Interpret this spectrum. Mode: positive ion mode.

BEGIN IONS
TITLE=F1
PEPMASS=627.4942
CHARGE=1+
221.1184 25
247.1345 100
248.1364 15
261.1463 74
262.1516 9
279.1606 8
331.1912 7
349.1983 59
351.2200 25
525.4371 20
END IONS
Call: No annotation. Eluted at 7.5 min.

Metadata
Sample origin: Zea mays
Instrument: Q-Exactive
Health: healthy
Method: Q-Exactive LC-MS/MS
Data set: 3D-Maize I
Keywords: Maize, Metabolomics, LC-MS/MS
